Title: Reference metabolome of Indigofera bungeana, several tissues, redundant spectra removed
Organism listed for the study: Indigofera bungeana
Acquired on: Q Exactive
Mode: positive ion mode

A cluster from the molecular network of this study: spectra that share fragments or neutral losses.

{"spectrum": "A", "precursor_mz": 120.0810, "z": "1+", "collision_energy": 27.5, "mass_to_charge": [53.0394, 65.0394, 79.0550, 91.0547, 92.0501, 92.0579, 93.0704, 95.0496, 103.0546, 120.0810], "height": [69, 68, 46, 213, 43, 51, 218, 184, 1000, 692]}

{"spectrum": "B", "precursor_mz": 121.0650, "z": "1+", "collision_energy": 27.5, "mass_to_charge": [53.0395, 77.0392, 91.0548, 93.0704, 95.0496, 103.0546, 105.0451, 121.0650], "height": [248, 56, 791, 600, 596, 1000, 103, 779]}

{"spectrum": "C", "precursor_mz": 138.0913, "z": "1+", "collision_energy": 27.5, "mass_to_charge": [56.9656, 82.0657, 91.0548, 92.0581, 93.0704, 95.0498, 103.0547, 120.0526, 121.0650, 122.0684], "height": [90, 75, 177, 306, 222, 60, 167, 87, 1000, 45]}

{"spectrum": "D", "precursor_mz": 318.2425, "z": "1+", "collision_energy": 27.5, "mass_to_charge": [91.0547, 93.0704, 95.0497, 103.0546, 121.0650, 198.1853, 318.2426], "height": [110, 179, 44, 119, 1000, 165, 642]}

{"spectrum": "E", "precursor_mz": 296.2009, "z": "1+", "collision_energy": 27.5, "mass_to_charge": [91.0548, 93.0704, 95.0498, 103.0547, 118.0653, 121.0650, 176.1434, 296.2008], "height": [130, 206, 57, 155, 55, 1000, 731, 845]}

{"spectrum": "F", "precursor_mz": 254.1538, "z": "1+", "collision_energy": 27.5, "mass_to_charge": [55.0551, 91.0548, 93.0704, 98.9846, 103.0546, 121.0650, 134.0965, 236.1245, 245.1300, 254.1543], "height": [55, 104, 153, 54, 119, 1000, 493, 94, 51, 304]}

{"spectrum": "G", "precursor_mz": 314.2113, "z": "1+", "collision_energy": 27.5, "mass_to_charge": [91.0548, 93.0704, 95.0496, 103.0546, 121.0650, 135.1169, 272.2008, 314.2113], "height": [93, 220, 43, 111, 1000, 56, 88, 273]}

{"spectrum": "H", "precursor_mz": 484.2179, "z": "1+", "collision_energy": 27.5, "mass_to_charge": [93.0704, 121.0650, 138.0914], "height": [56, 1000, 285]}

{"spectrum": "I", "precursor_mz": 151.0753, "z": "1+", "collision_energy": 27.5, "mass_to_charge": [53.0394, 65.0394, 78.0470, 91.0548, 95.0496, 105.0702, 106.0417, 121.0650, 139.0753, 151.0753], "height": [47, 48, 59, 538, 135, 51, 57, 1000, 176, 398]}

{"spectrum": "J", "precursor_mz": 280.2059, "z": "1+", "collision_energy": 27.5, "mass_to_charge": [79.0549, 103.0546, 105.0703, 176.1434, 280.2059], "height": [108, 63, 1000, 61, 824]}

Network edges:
B - A: 0.9840 (+O -HN)
C - A: 18.0103 (+H2O)
D - C: 180.1512 (+C12H20O)
D - E: 22.0416 (+H6O)
D - F: 64.0887 (+C3H12O)
D - G: 4.0312 (+H4)
H - D: 165.9754 (+C3H2O8)
D - I: 167.1672 (+C11H21N)
E - J: 15.9950 (+O)

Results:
A: [M+H-H2O]+, C8H11NO, NCC(O)c1ccccc1, Phenylethanolamine [level 2]
B: The ion is C8H9O+.
C: The ion is C8H12NO+. Likely class: Benzene and substituted derivatives.
D: Main product ions: 198.1853 C12H24NO+, 121.0650 C8H9O+, 93.0704 C7H9+. The ion is C20H32NO2+. (p = 1.00)
E: The ion is C20H26NO+.
F: Fragments: 134.0965 C9H12N+, 121.0650 C8H9O+, 93.0704 C7H9+. The ion is C17H20NO+. (p = 0.99)
G: The ion is C20H28NO2+. (p = 0.98)
H: Assigned ions: 138.0914 C8H12NO+, 121.0650 C8H9O+, 93.0704 C7H9+. Tentative composition C23H34NO10+. (p = 0.74)
I: The ion is C9H11O2+.
J: The ion is C20H26N+.
